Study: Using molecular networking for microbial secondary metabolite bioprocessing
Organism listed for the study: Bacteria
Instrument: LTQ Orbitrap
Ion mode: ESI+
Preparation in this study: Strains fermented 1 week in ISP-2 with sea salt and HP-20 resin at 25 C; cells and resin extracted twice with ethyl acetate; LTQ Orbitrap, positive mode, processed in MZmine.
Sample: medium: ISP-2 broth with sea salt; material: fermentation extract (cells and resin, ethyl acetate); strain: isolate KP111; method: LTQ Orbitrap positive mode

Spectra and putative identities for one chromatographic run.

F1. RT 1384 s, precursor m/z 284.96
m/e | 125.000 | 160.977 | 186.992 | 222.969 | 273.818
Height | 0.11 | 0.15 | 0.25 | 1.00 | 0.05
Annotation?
Neutral formula C6H12Cl3O4P ([M+H]+); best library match Tris(2-chloroethyl) phosphate, SMILES O=P(OCCCl)(OCCCl)OCCCl. Stereochemistry is not determined.

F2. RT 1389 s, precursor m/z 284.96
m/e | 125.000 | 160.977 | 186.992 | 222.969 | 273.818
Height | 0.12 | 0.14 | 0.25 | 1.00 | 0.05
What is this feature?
Level 2: Tris(2-chloroethyl) phosphate | C6H12Cl3O4P | [M+H]+ | O=P(OCCCl)(OCCCl)OCCCl

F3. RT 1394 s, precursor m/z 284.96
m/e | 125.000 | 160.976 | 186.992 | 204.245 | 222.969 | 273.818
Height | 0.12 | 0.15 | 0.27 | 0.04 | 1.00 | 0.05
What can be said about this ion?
Tris(2-chloroethyl) phosphate, C6H12Cl3O4P, [M+H]+, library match (level 2). SMILES C(CCl)OP(=O)(OCCCl)OCCCl

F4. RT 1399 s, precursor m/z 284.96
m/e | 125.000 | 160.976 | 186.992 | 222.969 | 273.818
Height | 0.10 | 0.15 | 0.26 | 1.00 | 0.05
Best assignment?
Putatively Tris(2-chloroethyl) phosphate (C6H12Cl3O4P, [M+H]+): O=P(OCCCl)(OCCCl)OCCCl No standard was run, so an isomer is possible.

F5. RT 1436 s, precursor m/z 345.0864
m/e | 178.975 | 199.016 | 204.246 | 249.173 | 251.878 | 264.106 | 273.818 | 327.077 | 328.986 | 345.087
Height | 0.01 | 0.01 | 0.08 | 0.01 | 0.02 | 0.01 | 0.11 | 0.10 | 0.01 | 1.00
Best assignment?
Unknown.

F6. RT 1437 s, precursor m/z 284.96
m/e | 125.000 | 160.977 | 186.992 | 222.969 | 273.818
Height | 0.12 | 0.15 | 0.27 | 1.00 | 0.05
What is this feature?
[M+H]+ of Tris(2-chloroethyl) phosphate (C6H12Cl3O4P); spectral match. O=P(OCCCl)(OCCCl)OCCCl

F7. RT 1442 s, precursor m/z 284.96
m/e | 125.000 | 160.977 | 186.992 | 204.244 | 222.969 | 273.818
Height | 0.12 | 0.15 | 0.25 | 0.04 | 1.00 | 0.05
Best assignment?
[M+H]+ of Tris(2-chloroethyl) phosphate (C6H12Cl3O4P); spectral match. C(CCl)OP(=O)(OCCCl)OCCCl

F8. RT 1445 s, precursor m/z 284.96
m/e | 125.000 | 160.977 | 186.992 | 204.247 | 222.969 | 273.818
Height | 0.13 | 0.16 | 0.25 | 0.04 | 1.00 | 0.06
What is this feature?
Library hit: Tris(2-chloroethyl) phosphate; C6H12Cl3O4P; [M+H]+; O=P(OCCCl)(OCCCl)OCCCl. Belongs to Organic phosphoric acids and derivatives.

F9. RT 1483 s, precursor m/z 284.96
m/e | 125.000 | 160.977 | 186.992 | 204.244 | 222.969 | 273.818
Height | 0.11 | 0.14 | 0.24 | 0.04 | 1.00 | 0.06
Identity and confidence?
Putatively Tris(2-chloroethyl) phosphate (C6H12Cl3O4P, [M+H]+): C(CCl)OP(=O)(OCCCl)OCCCl

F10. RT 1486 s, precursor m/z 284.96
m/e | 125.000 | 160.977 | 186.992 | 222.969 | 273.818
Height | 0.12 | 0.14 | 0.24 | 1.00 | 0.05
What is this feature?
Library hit: Tris(2-chloroethyl) phosphate; C6H12Cl3O4P; [M+H]+; O=P(OCCCl)(OCCCl)OCCCl.

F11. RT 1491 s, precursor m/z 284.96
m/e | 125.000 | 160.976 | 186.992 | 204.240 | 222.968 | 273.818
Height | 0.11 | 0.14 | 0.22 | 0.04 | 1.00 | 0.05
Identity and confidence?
Putatively Tris(2-chloroethyl) phosphate (C6H12Cl3O4P, [M+H]+): C(Cl)COP(=O)(OCCCl)OCCCl. Belongs to Organic acids and derivatives / Organic phosphoric acids and derivatives.

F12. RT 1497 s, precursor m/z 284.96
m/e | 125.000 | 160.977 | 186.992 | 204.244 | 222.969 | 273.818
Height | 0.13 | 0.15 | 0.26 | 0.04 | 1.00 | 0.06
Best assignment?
Level 2: Tris(2-chloroethyl) phosphate | C6H12Cl3O4P | [M+H]+ | O=P(OCCCl)(OCCCl)OCCCl
